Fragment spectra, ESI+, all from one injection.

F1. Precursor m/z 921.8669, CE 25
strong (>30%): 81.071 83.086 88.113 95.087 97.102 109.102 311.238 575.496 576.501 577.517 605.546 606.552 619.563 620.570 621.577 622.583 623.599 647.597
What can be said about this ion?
Composition C57H113N2O6+; not identified further. This ion alone may not settle the call. Observed at 1051 s.
Fragment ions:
  81.071 C6H9+
  83.086 C6H11+
  88.113 C5H14N+
  95.087 C7H11+
  97.102 C7H13+
  109.102 C8H13+
  311.238 C22H31O+
  606.552 C38H72NO4+
  622.583 C39H76NO4+
  647.597 C37H79N2O6+

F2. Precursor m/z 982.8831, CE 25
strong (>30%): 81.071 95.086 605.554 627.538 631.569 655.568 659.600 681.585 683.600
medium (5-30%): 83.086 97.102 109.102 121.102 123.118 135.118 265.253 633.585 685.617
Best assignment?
[M+NH4]+ of TG 60:5, C63H112O6 (rule-based lipid annotation). Observed at 1044 s.
Fragment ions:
  81.071 C6H9+
  83.086 C6H11+
  95.086 C7H11+
  97.102 C7H13+
  109.102 C8H13+
  121.102 C9H13+
  123.118 C9H15+
  135.118 C10H15+
  605.554 C39H73O4+
  627.538 C41H71O4+
  633.585 C41H77O4+
  681.585 C45H77O4+
  685.617 C45H81O4+

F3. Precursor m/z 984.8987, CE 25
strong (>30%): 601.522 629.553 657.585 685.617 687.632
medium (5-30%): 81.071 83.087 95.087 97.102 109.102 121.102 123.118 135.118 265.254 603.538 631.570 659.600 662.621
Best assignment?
Lipid: TG 60:4 (C63H114O6, [M+NH4]+). Observed at 1052 s.
Fragment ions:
  81.071 C6H9+
  83.087 C6H11+
  95.087 C7H11+
  97.102 C7H13+
  109.102 C8H13+
  121.102 C9H13+
  123.118 C9H15+
  135.118 C10H15+
  265.254 C18H33O+
  601.522 C39H69O4+
  603.538 C39H71O4+
  629.553 C41H73O4+
  631.570 C41H75O4+
  657.585 C43H77O4+
  659.600 C43H79O4+
  685.617 C45H81O4+
  687.632 C45H83O4+

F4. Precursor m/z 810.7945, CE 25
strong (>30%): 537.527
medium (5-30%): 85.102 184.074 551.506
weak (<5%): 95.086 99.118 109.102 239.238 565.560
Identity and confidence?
TG O-48:0, C51H100O5, [M+NH4]+ (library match). Sum composition; the individual chains are not resolved. Observed at 1049 s.
Fragment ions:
  85.102 C6H13+
  95.086 C7H11+
  99.118 C7H15+
  109.102 C8H13+
  537.527 C35H69O3+

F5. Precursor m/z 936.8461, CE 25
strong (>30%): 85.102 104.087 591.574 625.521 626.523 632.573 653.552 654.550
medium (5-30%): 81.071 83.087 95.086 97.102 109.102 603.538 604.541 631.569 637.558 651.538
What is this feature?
Composition C61H110NO5+; not identified further. Observed at 1037 s.
Fragment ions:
  81.071 C6H9+
  83.087 C6H11+
  85.102 C6H13+
  95.086 C7H11+
  97.102 C7H13+
  109.102 C8H13+
  591.574 C39H75O3+
  603.538 C39H71O4+
  631.569 C41H75O4+
  651.538 C43H71O4+
  654.550 C42H72NO4+

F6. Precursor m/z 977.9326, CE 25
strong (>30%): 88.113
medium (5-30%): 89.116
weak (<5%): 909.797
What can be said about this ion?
No confident match or formula. Observed at 1042 s.

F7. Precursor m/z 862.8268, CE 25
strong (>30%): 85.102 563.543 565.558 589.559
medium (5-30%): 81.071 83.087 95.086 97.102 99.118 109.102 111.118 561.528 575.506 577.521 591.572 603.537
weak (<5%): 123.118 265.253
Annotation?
Tentative composition C55H108NO5+. Observed at 1048 s.
Fragment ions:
  81.071 C6H9+
  83.087 C6H11+
  85.102 C6H13+
  95.086 C7H11+
  97.102 C7H13+
  99.118 C7H15+
  109.102 C8H13+
  111.118 C8H15+
  123.118 C9H15+
  561.528 C37H69O3+
  563.543 C37H71O3+
  565.558 C37H73O3+
  589.559 C39H73O3+

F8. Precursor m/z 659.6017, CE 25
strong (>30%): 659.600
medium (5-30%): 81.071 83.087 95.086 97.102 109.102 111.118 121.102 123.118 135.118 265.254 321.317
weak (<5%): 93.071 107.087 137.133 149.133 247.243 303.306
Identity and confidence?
Tentative composition C43H79O4+. Observed at 1053 s.
Fragment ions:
  81.071 C6H9+
  83.087 C6H11+
  93.071 C7H9+
  95.086 C7H11+
  97.102 C7H13+
  107.087 C8H11+
  109.102 C8H13+
  111.118 C8H15+
  121.102 C9H13+
  123.118 C9H15+
  135.118 C10H15+
  137.133 C10H17+
  149.133 C11H17+
  303.306 C22H39+
  321.317 C22H41O+
  659.600 precursor

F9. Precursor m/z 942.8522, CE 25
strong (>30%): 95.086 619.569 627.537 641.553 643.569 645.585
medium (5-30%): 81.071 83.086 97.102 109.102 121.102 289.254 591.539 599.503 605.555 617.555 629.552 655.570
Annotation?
Lipid: TG 57:4 (C60H108O6, [M+NH4]+). Observed at 1037 s.
Fragment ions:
  81.071 C6H9+
  83.086 C6H11+
  95.086 C7H11+
  97.102 C7H13+
  109.102 C8H13+
  121.102 C9H13+
  289.254 C20H33O+
  591.539 C38H71O4+
  605.555 C39H73O4+
  617.555 C40H73O4+
  619.569 C40H75O4+
  643.569 C42H75O4+
  645.585 C42H77O4+
  655.570 C43H75O4+

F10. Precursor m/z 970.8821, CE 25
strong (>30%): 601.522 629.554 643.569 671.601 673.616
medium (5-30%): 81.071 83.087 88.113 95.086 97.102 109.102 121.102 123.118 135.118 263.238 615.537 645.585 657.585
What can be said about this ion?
Composition C62H116NO6+; not identified further. Likely class: Glycerolipids. Observed at 1047 s.
Fragment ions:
  81.071 C6H9+
  83.087 C6H11+
  95.086 C7H11+
  97.102 C7H13+
  109.102 C8H13+
  121.102 C9H13+
  123.118 C9H15+
  135.118 C10H15+
  601.522 C39H69O4+
  615.537 C40H71O4+
  629.554 C41H73O4+
  643.569 C42H75O4+
  645.585 C42H77O4+
  657.585 C43H77O4+
  671.601 C44H79O4+
  673.616 C44H81O4+

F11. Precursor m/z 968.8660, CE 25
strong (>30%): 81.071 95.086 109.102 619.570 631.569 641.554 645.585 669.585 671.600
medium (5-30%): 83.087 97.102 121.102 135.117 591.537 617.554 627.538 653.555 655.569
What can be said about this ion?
Tentative composition C62H114NO6+. Observed at 1036 s.
Fragment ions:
  81.071 C6H9+
  83.087 C6H11+
  95.086 C7H11+
  97.102 C7H13+
  109.102 C8H13+
  121.102 C9H13+
  135.117 C10H15+
  617.554 C40H73O4+
  619.570 C40H75O4+
  627.538 C41H71O4+
  631.569 C41H75O4+
  641.554 C42H73O4+
  645.585 C42H77O4+
  653.555 C43H73O4+
  655.569 C43H75O4+
  669.585 C44H77O4+

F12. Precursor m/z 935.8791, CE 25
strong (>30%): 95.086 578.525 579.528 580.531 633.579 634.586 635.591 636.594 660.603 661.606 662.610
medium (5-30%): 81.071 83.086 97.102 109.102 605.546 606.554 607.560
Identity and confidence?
Composition C58H115N2O6+; not identified further. This ion alone may not settle the call. Observed at 1051 s.
Fragment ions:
  81.071 C6H9+
  83.086 C6H11+
  95.086 C7H11+
  97.102 C7H13+
  109.102 C8H13+
  661.606 C42H79NO4+•

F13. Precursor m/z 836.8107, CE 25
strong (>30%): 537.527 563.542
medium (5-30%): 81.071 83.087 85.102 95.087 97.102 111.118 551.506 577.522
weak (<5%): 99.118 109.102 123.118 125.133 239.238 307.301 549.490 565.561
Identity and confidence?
Likely formula C53H102O5 ([M+NH4]+, ion C53H106NO5+). Observed at 1049 s.
Fragment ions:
  81.071 C6H9+
  83.087 C6H11+
  85.102 C6H13+
  95.087 C7H11+
  97.102 C7H13+
  109.102 C8H13+
  111.118 C8H15+
  537.527 C35H69O3+
  551.506 C35H67O4+
  563.542 C37H71O3+

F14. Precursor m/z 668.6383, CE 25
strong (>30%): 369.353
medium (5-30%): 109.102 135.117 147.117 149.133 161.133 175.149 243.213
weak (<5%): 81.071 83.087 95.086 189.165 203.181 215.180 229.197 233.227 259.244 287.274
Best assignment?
Level 3: CE 18:1 | C45H78O2 | [M+NH4]+. The chain is known only by its carbons and double bonds. Observed at 1039 s.
Fragment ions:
  109.102 C8H13+
  135.117 C10H15+
  147.117 C11H15+
  149.133 C11H17+
  161.133 C12H17+
  175.149 C13H19+
  189.165 C14H21+
  203.181 C15H23+
  215.180 C16H23+
  233.227 C17H29+
  243.213 C18H27+

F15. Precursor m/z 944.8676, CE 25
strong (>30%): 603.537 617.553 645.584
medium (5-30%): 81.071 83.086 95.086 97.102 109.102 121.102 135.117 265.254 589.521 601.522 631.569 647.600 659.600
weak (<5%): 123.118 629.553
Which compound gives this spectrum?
[M+NH4]+ of TG 57:3, C60H110O6 (rule-based lipid annotation). Sum composition; the individual chains are not resolved. Observed at 1045 s.
Fragment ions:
  81.071 C6H9+
  83.086 C6H11+
  95.086 C7H11+
  97.102 C7H13+
  109.102 C8H13+
  121.102 C9H13+
  123.118 C9H15+
  135.117 C10H15+
  617.553 C40H73O4+
  631.569 C41H75O4+

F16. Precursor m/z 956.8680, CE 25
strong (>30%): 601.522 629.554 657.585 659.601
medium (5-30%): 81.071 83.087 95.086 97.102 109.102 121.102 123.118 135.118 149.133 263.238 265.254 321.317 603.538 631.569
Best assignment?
[M+NH4]+ of TG 58:4, C61H110O6 (rule-based lipid annotation). Sum composition; the individual chains are not resolved. Observed at 1040 s.
Fragment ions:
  81.071 C6H9+
  83.087 C6H11+
  95.086 C7H11+
  97.102 C7H13+
  109.102 C8H13+
  121.102 C9H13+
  123.118 C9H15+
  135.118 C10H15+
  149.133 C11H17+
  265.254 C18H33O+
  601.522 C39H69O4+
  603.538 C39H71O4+
  629.554 C41H73O4+
  631.569 C41H75O4+
  657.585 C43H77O4+
  659.601 C43H79O4+

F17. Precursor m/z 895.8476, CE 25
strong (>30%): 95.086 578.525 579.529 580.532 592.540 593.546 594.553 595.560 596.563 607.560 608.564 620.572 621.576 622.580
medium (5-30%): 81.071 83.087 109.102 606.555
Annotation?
Composition C55H111N2O6+; not identified further. This ion alone may not settle the call. Observed at 1049 s.
Fragment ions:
  81.071 C6H9+
  83.087 C6H11+
  95.086 C7H11+
  109.102 C8H13+
  594.553 C37H72NO4+
  622.580 C39H76NO4+

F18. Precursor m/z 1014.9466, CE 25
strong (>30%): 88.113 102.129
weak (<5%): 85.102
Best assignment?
Composition C65H124NO6+; not identified further. Observed at 1046 s.
Fragment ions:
  85.102 C6H13+

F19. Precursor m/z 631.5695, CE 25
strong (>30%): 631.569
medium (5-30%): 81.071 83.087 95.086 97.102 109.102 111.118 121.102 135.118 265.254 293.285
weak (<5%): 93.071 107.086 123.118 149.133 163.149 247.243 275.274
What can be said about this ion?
Composition C41H75O4+; not identified further. Possibly an in-source product of F16. Observed at 1039 s.
Fragment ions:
  81.071 C6H9+
  83.087 C6H11+
  93.071 C7H9+
  95.086 C7H11+
  97.102 C7H13+
  107.086 C8H11+
  109.102 C8H13+
  111.118 C8H15+
  121.102 C9H13+
  123.118 C9H15+
  135.118 C10H15+
  149.133 C11H17+
  163.149 C12H19+
  631.569 precursor

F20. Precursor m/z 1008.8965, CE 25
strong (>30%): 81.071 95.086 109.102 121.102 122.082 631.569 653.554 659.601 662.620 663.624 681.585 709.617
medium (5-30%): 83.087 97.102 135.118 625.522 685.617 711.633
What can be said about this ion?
Composition C65H118NO6+; not identified further. Observed at 1044 s.
Fragment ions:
  81.071 C6H9+
  83.087 C6H11+
  95.086 C7H11+
  97.102 C7H13+
  109.102 C8H13+
  121.102 C9H13+
  135.118 C10H15+
  625.522 C41H69O4+
  631.569 C41H75O4+
  653.554 C43H73O4+
  659.601 C43H79O4+
  681.585 C45H77O4+
  685.617 C45H81O4+
  709.617 C47H81O4+
  711.633 C47H83O4+

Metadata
Instrument: Thermo Q Exactive Plus Orbitrap
Sample metadata: method: positive mode, reversed phase C18; run type: pooled QC; chromatography: Reversed phase; ACQUITY UPLC CSH C18 (100 x 2.1mm,1.7um); material: Liver
Study: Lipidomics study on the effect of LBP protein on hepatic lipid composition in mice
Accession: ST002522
